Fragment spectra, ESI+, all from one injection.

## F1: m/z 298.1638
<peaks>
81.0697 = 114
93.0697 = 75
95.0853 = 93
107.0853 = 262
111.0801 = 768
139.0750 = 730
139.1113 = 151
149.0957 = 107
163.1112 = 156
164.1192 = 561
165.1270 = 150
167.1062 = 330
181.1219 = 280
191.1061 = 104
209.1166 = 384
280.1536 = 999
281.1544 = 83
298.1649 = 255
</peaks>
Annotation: Best ion formula, uncertain: C15H24NO5+. Confidence 0.77. Elutes at 3.8 min.
Peak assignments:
81.0697 = C6H9+
93.0697 = C7H9+
95.0853 = C7H11+
107.0853 = C8H11+
111.0801 = C7H11O+
139.0750 = C8H11O2+
139.1113 = C9H15O+
149.0957 = C10H13O+
163.1112 = C11H15O+
164.1192 = C11H16O+•
165.1270 = C11H17O+
167.1062 = C10H15O2+
181.1219 = C11H17O2+
191.1061 = C12H15O2+
209.1166 = C12H17O3+ (loss of C3H7NO2)
280.1536 = C15H22NO4+ (loss of H2O)
298.1649 = C15H24NO5+ precursor

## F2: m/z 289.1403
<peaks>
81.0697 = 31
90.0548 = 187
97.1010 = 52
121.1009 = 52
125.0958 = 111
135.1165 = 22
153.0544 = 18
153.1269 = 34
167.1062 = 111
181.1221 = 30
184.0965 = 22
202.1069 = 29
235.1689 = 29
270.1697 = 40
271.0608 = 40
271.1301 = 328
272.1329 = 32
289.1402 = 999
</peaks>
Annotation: C15H22NaO4+; most likely C15H22O4 as [M+Na]+. No structure assigned. Confidence 0.95. Elutes at 3.8 min.
Peak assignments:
81.0697 = C6H9+
97.1010 = C7H13+
121.1009 = C9H13+
125.0958 = C8H13O+
135.1165 = C10H15+
153.0544 = C8H9O3+
153.1269 = C10H17O+
167.1062 = C10H15O2+
181.1221 = C11H17O2+
271.1301 = C15H20NaO3+ (loss of H2O)
289.1402 = C15H22NaO4+ precursor

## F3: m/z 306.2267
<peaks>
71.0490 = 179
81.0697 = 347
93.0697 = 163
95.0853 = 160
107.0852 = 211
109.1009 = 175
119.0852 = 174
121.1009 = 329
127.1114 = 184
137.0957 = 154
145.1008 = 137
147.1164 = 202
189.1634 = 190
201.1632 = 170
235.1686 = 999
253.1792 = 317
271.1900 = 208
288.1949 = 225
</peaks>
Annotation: C15H32NO5+; most likely C15H28O5 as [M+NH4]+. No structure assigned. Confidence 0.97. Elutes at 3.8 min.
Peak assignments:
71.0490 = C4H7O+
81.0697 = C6H9+
93.0697 = C7H9+
95.0853 = C7H11+
107.0852 = C8H11+
109.1009 = C8H13+
119.0852 = C9H11+
121.1009 = C9H13+
127.1114 = C8H15O+
137.0957 = C9H13O+
145.1008 = C11H13+
147.1164 = C11H15+
189.1634 = C14H21+
235.1686 = C15H23O2+ (loss of H9NO3)
253.1792 = C15H25O3+ (loss of 2 H2O + NH3)
271.1900 = C15H27O4+ (loss of H2O + NH3)

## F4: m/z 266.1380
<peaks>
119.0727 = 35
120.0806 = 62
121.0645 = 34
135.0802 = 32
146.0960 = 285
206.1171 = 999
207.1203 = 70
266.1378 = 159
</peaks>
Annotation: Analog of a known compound (CC(Cc1ccccc1)NC(CC(=O)O)C(=O)O); mass difference +14.0157, +CH2. So [M+H]+ of C14H19NO4. The link is tentative. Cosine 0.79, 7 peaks. Elutes at 3.8 min.
Peak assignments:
120.0806 = C8H10N+
121.0645 = C8H9O+
135.0802 = C9H11O+
146.0960 = C10H12N+
206.1171 = C12H16NO2+ (loss of C2H4O2)
266.1378 = C14H20NO4+ precursor

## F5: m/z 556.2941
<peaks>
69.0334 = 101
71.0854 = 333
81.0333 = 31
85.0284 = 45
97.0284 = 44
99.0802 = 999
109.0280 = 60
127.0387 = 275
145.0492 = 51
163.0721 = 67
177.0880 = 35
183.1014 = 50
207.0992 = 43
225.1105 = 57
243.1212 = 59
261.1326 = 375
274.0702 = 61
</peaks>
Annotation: C24H46NO13+; most likely C24H42O13 as [M+NH4]+. No structure assigned. Class: Saccharolipids. Confidence 0.98. Elutes at 3.8 min.
Peak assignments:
69.0334 = C4H5O+
71.0854 = C5H11+
85.0284 = C4H5O2+
97.0284 = C5H5O2+
99.0802 = C6H11O+
109.0280 = C6H5O2+
127.0387 = C6H7O3+
145.0492 = C6H9O4+
183.1014 = C10H15O3+
243.1212 = C12H19O5+
261.1326 = C12H21O6+
274.0702 = C14H12NO5+
Ranked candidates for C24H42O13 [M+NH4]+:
CCC(C)CC(=O)OC1C(CO)OC(OC2(CO)OC(CO)C(O)C2O)C(OC(=O)CC(C)CC)C1O: 0.08
CCCCCC(=O)OC1C(O)OC(COC2OC(CO)C(OC(=O)CCCCC)C(O)C2O)C(O)C1O: 0.04
CCCCCC(=O)OCC1OC(OC2OC(COC(=O)CCCCC)C(O)C(O)C2O)C(O)C(O)C1O: 0.04
CCCCCC(=O)OC1C(O)C(O)OC(COC2OC(CO)C(O)C(OC(=O)CCCCC)C2O)C1O: 0.03
something else: 0.81

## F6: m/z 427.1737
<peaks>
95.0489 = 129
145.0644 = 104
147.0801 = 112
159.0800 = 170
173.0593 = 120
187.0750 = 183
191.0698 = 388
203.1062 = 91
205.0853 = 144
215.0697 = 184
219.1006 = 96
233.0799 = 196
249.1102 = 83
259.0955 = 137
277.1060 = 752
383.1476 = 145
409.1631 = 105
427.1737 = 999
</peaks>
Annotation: Ion formula C24H27O7+; adduct and structure open. Confidence 0.94. Elutes at 3.8 min.
Peak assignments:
95.0489 = C6H7O+
145.0644 = C10H9O+
147.0801 = C10H11O+
159.0800 = C11H11O+
173.0593 = C11H9O2+
187.0750 = C12H11O2+
191.0698 = C11H11O3+
203.1062 = C13H15O2+
205.0853 = C12H13O3+
215.0697 = C13H11O3+
219.1006 = C13H15O3+
233.0799 = C13H13O4+
259.0955 = C15H15O4+
277.1060 = C15H17O5+
383.1476 = C22H23O6+ (loss of C2H4O)
409.1631 = C24H25O6+ (loss of H2O)
427.1737 = C24H27O7+ precursor

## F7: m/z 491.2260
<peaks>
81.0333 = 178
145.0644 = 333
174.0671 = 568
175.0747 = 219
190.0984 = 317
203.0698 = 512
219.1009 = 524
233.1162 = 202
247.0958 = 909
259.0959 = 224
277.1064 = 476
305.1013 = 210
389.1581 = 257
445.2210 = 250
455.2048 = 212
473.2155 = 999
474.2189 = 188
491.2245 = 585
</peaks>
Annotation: Ion formula C26H35O9+; adduct and structure open. Confidence 0.96. Elutes at 3.9 min.
Peak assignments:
81.0333 = C5H5O+
145.0644 = C10H9O+
174.0671 = C11H10O2+•
175.0747 = C11H11O2+
190.0984 = C12H14O2+•
203.0698 = C12H11O3+
219.1009 = C13H15O3+
233.1162 = C14H17O3+
247.0958 = C14H15O4+
259.0959 = C15H15O4+
277.1064 = C15H17O5+
305.1013 = C16H17O6+
389.1581 = C21H25O7+
445.2210 = C25H33O7+ (loss of CH2O2)
455.2048 = C26H31O7+ (loss of 2 H2O)
473.2155 = C26H33O8+ (loss of H2O)
491.2245 = C26H35O9+ precursor

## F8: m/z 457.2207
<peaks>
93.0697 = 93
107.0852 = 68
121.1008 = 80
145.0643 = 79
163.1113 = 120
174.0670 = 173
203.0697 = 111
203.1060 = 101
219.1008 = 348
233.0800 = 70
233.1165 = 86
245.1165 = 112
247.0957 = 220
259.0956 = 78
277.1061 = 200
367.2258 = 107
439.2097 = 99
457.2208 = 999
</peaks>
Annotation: Ion formula C26H33O7+; adduct and structure open. Confidence 0.99. Elutes at 3.9 min.
Peak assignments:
93.0697 = C7H9+
107.0852 = C8H11+
121.1008 = C9H13+
145.0643 = C10H9O+
163.1113 = C11H15O+
174.0670 = C11H10O2+•
203.0697 = C12H11O3+
203.1060 = C13H15O2+
219.1008 = C13H15O3+
233.0800 = C13H13O4+
233.1165 = C14H17O3+
245.1165 = C15H17O3+
247.0957 = C14H15O4+
259.0956 = C15H15O4+
277.1061 = C15H17O5+
367.2258 = C24H31O3+ (loss of C2H2O4)
439.2097 = C26H31O6+ (loss of H2O)
457.2208 = C26H33O7+ precursor

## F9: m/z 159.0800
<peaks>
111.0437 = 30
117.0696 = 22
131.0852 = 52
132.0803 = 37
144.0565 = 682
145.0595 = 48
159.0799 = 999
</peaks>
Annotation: C11H11O+; most likely C11H10O as [M+H]+. No structure assigned. Confidence 0.98. Elutes at 3.9 min.
Peak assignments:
131.0852 = C10H11+ (loss of CO)
144.0565 = C10H8O+•
159.0799 = C11H11O+ precursor
Ranked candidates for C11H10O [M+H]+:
2-methoxynaphthalene, COc1ccc2ccccc2c1: 0.13
1-methoxynaphthalene, COc1cccc2ccccc12: 0.08
something else: 0.79

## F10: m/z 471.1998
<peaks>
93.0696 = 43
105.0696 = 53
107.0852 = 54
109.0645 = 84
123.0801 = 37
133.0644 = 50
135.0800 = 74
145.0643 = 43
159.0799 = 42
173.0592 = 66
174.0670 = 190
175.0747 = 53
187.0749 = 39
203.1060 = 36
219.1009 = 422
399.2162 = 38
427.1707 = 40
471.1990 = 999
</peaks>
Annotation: Ion formula C26H31O8+; adduct and structure open. Confidence 0.99. Elutes at 3.9 min.
Peak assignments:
93.0696 = C7H9+
105.0696 = C8H9+
107.0852 = C8H11+
109.0645 = C7H9O+
123.0801 = C8H11O+
133.0644 = C9H9O+
135.0800 = C9H11O+
145.0643 = C10H9O+
159.0799 = C11H11O+
173.0592 = C11H9O2+
174.0670 = C11H10O2+•
175.0747 = C11H11O2+
187.0749 = C12H11O2+
203.1060 = C13H15O2+
219.1009 = C13H15O3+
399.2162 = C24H31O5+ (loss of C2O3)
471.1990 = C26H31O8+ precursor

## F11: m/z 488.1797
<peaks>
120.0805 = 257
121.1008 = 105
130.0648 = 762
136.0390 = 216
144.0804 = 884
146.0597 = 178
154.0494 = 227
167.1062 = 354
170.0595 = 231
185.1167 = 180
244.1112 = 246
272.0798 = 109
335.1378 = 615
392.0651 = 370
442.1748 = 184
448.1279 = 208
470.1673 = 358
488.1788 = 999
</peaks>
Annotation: C27H26N3O6+; most likely C27H25N3O6 as [M+H]+. No structure assigned. Class: Carboxylic acids and derivatives. Confidence 0.97. Elutes at 4.0 min.
Peak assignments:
120.0805 = C8H10N+
121.1008 = C9H13+
130.0648 = C9H8N+
136.0390 = C7H6NO2+
144.0804 = C10H10N+
146.0597 = C9H8NO+
154.0494 = C7H8NO3+
167.1062 = C10H15O2+
170.0595 = C11H8NO+
185.1167 = C10H17O3+
244.1112 = C18H14N+
335.1378 = C20H19N2O3+
442.1748 = C26H24N3O4+ (loss of CH2O2)
488.1788 = C27H26N3O6+ precursor

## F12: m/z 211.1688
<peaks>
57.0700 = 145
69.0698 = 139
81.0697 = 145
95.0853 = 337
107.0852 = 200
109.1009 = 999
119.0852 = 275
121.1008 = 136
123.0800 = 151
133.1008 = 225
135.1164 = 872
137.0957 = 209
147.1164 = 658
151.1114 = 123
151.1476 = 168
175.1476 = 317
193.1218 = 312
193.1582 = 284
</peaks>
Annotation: C13H23O2+; most likely C13H22O2 as [M+H]+. No structure assigned. Confidence 0.82. Elutes at 4.0 min.
Peak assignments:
57.0700 = C4H9+
69.0698 = C5H9+
81.0697 = C6H9+
95.0853 = C7H11+
107.0852 = C8H11+
109.1009 = C8H13+
121.1008 = C9H13+ (loss of C4H10O2)
123.0800 = C8H11O+ (loss of C5H12O)
133.1008 = C10H13+ (loss of C3H10O2)
135.1164 = C10H15+ (loss of C3H8O2)
137.0957 = C9H13O+ (loss of C4H10O)
147.1164 = C11H15+ (loss of C2H8O2)
151.1114 = C10H15O+ (loss of C3H8O)
151.1476 = C11H19+ (loss of C2H4O2)
175.1476 = C13H19+ (loss of 2 H2O)
193.1582 = C13H21O+ (loss of H2O)

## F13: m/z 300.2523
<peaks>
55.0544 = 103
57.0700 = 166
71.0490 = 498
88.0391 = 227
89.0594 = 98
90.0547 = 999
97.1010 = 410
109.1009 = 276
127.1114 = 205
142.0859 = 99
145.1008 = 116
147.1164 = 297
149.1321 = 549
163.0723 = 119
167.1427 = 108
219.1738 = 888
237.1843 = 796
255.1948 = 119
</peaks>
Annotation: Best formula C17H33NO3 as [M+H]+; not identified further. Elutes at 4.0 min.
Peak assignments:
55.0544 = C4H7+
57.0700 = C4H9+
71.0490 = C4H7O+
88.0391 = C3H6NO2+
90.0547 = C3H8NO2+
97.1010 = C7H13+
109.1009 = C8H13+
127.1114 = C8H15O+
142.0859 = C7H12NO2+
145.1008 = C11H13+
147.1164 = C11H15+
149.1321 = C11H17+
167.1427 = C11H19O+
219.1738 = C15H23O+ (loss of C2H11NO2)
237.1843 = C15H25O2+ (loss of C2H9NO)
255.1948 = C15H27O3+ (loss of C2H7N)

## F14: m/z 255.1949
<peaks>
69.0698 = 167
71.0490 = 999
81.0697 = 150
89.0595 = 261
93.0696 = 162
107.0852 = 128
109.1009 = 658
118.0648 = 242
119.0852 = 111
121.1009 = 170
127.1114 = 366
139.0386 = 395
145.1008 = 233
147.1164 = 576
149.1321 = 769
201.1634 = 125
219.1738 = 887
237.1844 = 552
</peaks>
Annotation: Ion formula C15H27O3+; adduct and structure open. Confidence 1.00. Elutes at 4.1 min.
Peak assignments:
69.0698 = C5H9+
71.0490 = C4H7O+
81.0697 = C6H9+
93.0696 = C7H9+
107.0852 = C8H11+
109.1009 = C8H13+
119.0852 = C9H11+
121.1009 = C9H13+
127.1114 = C8H15O+
149.1321 = C11H17+
201.1634 = C15H21+ (loss of 3 H2O)
219.1738 = C15H23O+ (loss of 2 H2O)
237.1844 = C15H25O2+ (loss of H2O)

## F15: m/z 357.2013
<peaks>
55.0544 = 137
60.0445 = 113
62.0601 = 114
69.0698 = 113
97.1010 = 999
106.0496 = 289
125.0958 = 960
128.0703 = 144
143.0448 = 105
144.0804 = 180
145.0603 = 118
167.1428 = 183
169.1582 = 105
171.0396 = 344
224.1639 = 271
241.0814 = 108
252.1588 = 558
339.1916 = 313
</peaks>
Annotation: C17H29N2O6+; most likely C17H28N2O6 as [M+H]+. No structure assigned. Confidence 0.87. Elutes at 4.1 min.
Peak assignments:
55.0544 = C4H7+
60.0445 = C2H6NO+
62.0601 = C2H8NO+
69.0698 = C5H9+
97.1010 = C7H13+
106.0496 = C3H8NO3+
125.0958 = C8H13O+
128.0703 = C6H10NO2+
143.0448 = C5H7N2O3+
144.0804 = C10H10N+
145.0603 = C5H9N2O3+
167.1428 = C11H19O+
169.1582 = C11H21O+
171.0396 = C6H7N2O4+
224.1639 = C13H22NO2+
241.0814 = C10H13N2O5+
252.1588 = C14H22NO3+
339.1916 = C17H27N2O5+ (loss of H2O)

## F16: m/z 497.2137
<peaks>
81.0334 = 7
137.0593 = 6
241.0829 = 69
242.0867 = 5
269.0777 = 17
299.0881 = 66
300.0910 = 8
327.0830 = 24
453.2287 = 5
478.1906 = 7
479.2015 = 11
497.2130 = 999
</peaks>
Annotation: C26H34NaO8+; most likely C26H34O8 as [M+Na]+. No structure assigned. Confidence 0.97. Elutes at 4.1 min.
Peak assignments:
81.0334 = C5H5O+
137.0593 = C8H9O2+
241.0829 = C13H14NaO3+
269.0777 = C14H14NaO4+
299.0881 = C15H16NaO5+
327.0830 = C16H16NaO6+
479.2015 = C26H32NaO7+ (loss of H2O)
497.2130 = C26H34NaO8+ precursor

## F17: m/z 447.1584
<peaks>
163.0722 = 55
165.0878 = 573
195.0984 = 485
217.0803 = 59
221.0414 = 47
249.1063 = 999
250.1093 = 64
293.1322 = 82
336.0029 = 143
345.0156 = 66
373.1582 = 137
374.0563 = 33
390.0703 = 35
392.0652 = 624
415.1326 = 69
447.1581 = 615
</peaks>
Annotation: No annotation. Elutes at 4.1 min.

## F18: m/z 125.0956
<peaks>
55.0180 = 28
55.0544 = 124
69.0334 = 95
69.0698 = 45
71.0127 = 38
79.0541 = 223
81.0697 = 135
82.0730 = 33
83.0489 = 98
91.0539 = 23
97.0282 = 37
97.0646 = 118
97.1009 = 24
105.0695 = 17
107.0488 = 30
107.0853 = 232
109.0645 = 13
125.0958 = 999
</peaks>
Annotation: Ion formula C8H13O+; adduct and structure open. Confidence 0.99. Elutes at 4.2 min.
Peak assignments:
55.0180 = C3H3O+ (loss of C5H10)
55.0544 = C4H7+ (loss of C4H6O)
69.0334 = C4H5O+ (loss of C4H8)
69.0698 = C5H9+ (loss of C3H4O)
79.0541 = C6H7+ (loss of C2H6O)
81.0697 = C6H9+ (loss of C2H4O)
83.0489 = C5H7O+ (loss of C3H6)
91.0539 = C7H7+ (loss of CH6O)
97.0646 = C6H9O+ (loss of C2H4)
97.1009 = C7H13+ (loss of CO)
107.0853 = C8H11+ (loss of H2O)
109.0645 = C7H9O+ (loss of CH4)
125.0958 = C8H13O+ precursor

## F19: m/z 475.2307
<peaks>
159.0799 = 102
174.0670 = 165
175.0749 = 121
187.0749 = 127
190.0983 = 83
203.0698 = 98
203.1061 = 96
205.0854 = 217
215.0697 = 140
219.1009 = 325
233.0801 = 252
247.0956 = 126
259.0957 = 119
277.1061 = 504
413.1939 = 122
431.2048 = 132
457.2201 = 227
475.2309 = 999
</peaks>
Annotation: Ion formula C26H35O8+; adduct and structure open. Confidence 0.98. Elutes at 4.2 min.
Peak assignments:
159.0799 = C11H11O+
174.0670 = C11H10O2+•
175.0749 = C11H11O2+
187.0749 = C12H11O2+
190.0983 = C12H14O2+•
203.0698 = C12H11O3+
203.1061 = C13H15O2+
205.0854 = C12H13O3+
215.0697 = C13H11O3+
219.1009 = C13H15O3+
233.0801 = C13H13O4+
247.0956 = C14H15O4+
259.0957 = C15H15O4+
277.1061 = C15H17O5+
413.1939 = C24H29O6+ (loss of C2H6O2)
431.2048 = C24H31O7+ (loss of C2H4O)
457.2201 = C26H33O7+ (loss of H2O)
475.2309 = C26H35O8+ precursor

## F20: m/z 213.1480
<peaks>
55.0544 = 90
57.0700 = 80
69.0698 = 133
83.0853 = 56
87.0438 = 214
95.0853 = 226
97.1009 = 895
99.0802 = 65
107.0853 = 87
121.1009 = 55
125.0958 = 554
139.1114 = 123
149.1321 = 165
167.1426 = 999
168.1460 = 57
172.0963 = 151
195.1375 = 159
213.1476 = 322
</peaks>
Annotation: C12H21O3+; most likely C12H20O3 as [M+H]+. No structure assigned. Confidence 0.84. Elutes at 4.2 min.
Peak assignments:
55.0544 = C4H7+
57.0700 = C4H9+
69.0698 = C5H9+
83.0853 = C6H11+
87.0438 = C4H7O2+
95.0853 = C7H11+
97.1009 = C7H13+
99.0802 = C6H11O+
107.0853 = C8H11+
121.1009 = C9H13+ (loss of C3H8O3)
125.0958 = C8H13O+ (loss of C4H8O2)
139.1114 = C9H15O+ (loss of C3H6O2)
149.1321 = C11H17+ (loss of CH2O2 + H2O)
167.1426 = C11H19O+ (loss of CH2O2)
195.1375 = C12H19O2+ (loss of H2O)
213.1476 = C12H21O3+ precursor

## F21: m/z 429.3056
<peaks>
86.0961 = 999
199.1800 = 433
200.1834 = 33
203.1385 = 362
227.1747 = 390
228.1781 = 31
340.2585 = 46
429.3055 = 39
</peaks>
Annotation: C21H41N4O5+; most likely C21H40N4O5 as [M+H]+. No structure assigned. Confidence 0.97. Elutes at 4.2 min.
Peak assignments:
86.0961 = C5H12N+
199.1800 = C11H23N2O+
203.1385 = C9H19N2O3+
227.1747 = C12H23N2O2+
340.2585 = C18H34N3O3+ (loss of C3H7NO2)
429.3055 = C21H41N4O5+ precursor

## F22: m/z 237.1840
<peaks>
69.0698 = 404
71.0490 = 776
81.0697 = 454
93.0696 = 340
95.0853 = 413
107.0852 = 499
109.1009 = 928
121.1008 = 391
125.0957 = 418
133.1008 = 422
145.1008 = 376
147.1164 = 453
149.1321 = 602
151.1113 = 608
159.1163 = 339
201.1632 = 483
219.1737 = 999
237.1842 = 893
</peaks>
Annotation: C15H25O2+; most likely C15H24O2 as [M+H]+. No structure assigned. Confidence 0.92. Elutes at 4.2 min.
Peak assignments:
69.0698 = C5H9+
71.0490 = C4H7O+
81.0697 = C6H9+
93.0696 = C7H9+
95.0853 = C7H11+
107.0852 = C8H11+
109.1009 = C8H13+
121.1008 = C9H13+
125.0957 = C8H13O+
133.1008 = C10H13+
147.1164 = C11H15+ (loss of C4H10O2)
149.1321 = C11H17+ (loss of C4H8O2)
151.1113 = C10H15O+ (loss of C5H10O)
159.1163 = C12H15+ (loss of C3H10O2)
201.1632 = C15H21+ (loss of 2 H2O)
219.1737 = C15H23O+ (loss of H2O)
237.1842 = C15H25O2+ precursor
Ranked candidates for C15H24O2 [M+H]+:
CC(C)=CCCC(C)C12C=CC(C)(CC1)OO2: 0.27
3,7,11-trimethyl-10-oxododeca-2,6-dienal, CC(=CC=O)CCC=C(C)CCC(=O)C(C)C: 0.03
something else: 0.70

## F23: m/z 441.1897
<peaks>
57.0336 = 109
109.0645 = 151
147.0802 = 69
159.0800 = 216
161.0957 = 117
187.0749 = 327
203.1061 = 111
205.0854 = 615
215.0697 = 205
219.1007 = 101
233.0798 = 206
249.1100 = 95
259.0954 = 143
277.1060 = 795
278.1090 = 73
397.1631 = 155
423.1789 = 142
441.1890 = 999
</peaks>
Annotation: Ion formula C25H29O7+; adduct and structure open. Confidence 0.93. Elutes at 4.2 min.
Peak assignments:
57.0336 = C3H5O+
109.0645 = C7H9O+
147.0802 = C10H11O+
159.0800 = C11H11O+
161.0957 = C11H13O+
187.0749 = C12H11O2+
203.1061 = C13H15O2+
205.0854 = C12H13O3+
215.0697 = C13H11O3+
219.1007 = C13H15O3+
233.0798 = C13H13O4+
259.0954 = C15H15O4+
277.1060 = C15H17O5+
397.1631 = C23H25O6+ (loss of C2H4O)
423.1789 = C25H27O6+ (loss of H2O)
441.1890 = C25H29O7+ precursor

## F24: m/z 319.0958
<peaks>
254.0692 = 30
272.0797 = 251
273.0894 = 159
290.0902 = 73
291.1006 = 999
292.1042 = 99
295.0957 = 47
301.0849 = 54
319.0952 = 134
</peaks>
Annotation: Ion formula C20H15O4+; adduct and structure open. Confidence 1.00. Elutes at 4.2 min.
Peak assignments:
273.0894 = C19H13O2+ (loss of CH2O2)
291.1006 = C19H15O3+ (loss of CO)
301.0849 = C20H13O3+ (loss of H2O)
319.0952 = C20H15O4+ precursor

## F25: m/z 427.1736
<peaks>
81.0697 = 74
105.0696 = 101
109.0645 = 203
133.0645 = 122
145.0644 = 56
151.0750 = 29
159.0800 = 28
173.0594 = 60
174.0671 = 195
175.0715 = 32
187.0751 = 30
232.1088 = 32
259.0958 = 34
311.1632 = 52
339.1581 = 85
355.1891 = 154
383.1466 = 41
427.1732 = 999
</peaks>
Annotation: Best ion formula, uncertain: C24H27O7+. Confidence 0.62. Elutes at 4.3 min.
Peak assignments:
81.0697 = C6H9+
105.0696 = C8H9+
109.0645 = C7H9O+
133.0645 = C9H9O+
145.0644 = C10H9O+
151.0750 = C9H11O2+
159.0800 = C11H11O+
173.0594 = C11H9O2+
174.0671 = C11H10O2+•
187.0751 = C12H11O2+
232.1088 = C14H16O3+•
259.0958 = C15H15O4+
311.1632 = C20H23O3+
339.1581 = C21H23O4+ (loss of C3H4O3)
355.1891 = C22H27O4+ (loss of C2O3)
383.1466 = C22H23O6+ (loss of C2H4O)
427.1732 = C24H27O7+ precursor

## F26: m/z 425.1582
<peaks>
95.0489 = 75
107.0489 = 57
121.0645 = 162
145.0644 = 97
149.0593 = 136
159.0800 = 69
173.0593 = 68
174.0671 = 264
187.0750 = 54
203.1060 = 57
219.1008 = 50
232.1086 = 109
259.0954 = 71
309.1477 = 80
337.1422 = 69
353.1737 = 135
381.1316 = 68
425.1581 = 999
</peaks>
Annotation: Ion formula C24H25O7+; adduct and structure open. Confidence 0.94. Elutes at 4.3 min.
Peak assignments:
95.0489 = C6H7O+
107.0489 = C7H7O+
121.0645 = C8H9O+
145.0644 = C10H9O+
149.0593 = C9H9O2+
159.0800 = C11H11O+
173.0593 = C11H9O2+
174.0671 = C11H10O2+•
187.0750 = C12H11O2+
203.1060 = C13H15O2+
219.1008 = C13H15O3+
232.1086 = C14H16O3+•
259.0954 = C15H15O4+
309.1477 = C20H21O3+
337.1422 = C21H21O4+ (loss of C3H4O3)
353.1737 = C22H25O4+ (loss of C2O3)
381.1316 = C22H21O6+ (loss of C2H4O)
425.1581 = C24H25O7+ precursor

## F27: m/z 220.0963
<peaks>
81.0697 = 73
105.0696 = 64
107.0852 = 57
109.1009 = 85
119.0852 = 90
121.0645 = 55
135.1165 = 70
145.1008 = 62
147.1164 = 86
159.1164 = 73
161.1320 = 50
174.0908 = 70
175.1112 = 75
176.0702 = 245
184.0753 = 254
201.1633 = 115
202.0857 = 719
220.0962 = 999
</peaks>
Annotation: The ion is best explained as C12H14NO3+. Elutes at 4.3 min.
Peak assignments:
81.0697 = C6H9+
105.0696 = C8H9+
107.0852 = C8H11+
119.0852 = C9H11+
121.0645 = C8H9O+ (loss of C4H5NO2)
145.1008 = C11H13+ (loss of CHNO3)
174.0908 = C11H12NO+ (loss of CH2O2)
176.0702 = C10H10NO2+ (loss of C2H4O)
184.0753 = C12H10NO+ (loss of 2 H2O)
202.0857 = C12H12NO2+ (loss of H2O)
220.0962 = C12H14NO3+ precursor

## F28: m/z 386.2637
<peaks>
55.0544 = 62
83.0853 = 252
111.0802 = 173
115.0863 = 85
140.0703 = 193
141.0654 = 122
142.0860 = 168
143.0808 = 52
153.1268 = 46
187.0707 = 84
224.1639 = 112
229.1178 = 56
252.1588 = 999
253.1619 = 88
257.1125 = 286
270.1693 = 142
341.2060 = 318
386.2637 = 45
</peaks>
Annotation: Ion formula C19H36N3O5+; adduct and structure open. Confidence 0.94. Elutes at 4.3 min.
Peak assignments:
55.0544 = C4H7+
83.0853 = C6H11+
111.0802 = C7H11O+
115.0863 = C5H11N2O+
140.0703 = C7H10NO2+
141.0654 = C6H9N2O2+
142.0860 = C7H12NO2+
143.0808 = C6H11N2O2+
153.1268 = C10H17O+
187.0707 = C7H11N2O4+
224.1639 = C13H22NO2+
229.1178 = C10H17N2O4+
252.1588 = C14H22NO3+
257.1125 = C11H17N2O5+
270.1693 = C14H24NO4+
341.2060 = C17H29N2O5+ (loss of C2H7N)
386.2637 = C19H36N3O5+ precursor

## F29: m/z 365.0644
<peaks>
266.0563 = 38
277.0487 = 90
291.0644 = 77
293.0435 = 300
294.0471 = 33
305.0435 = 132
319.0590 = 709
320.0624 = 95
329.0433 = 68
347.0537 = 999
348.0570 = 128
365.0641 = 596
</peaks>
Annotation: C20H13O7+; most likely C20H12O7 as [M+H]+. No structure assigned. Confidence 0.97. Elutes at 4.3 min.
Peak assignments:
277.0487 = C17H9O4+ (loss of C3H4O3)
291.0644 = C18H11O4+ (loss of C2H2O3)
293.0435 = C17H9O5+ (loss of C3H4O2)
319.0590 = C19H11O5+ (loss of CH2O2)
347.0537 = C20H11O6+ (loss of H2O)
365.0641 = C20H13O7+ precursor

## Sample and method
Sample origin: Alternaria
Instrument: Q Exactive
Method: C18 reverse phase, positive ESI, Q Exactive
Time: 3 weeks
Extract: ethyl acetate
Material: fungal culture extract
Data set: Chemical and Genetic Fungal Diversity
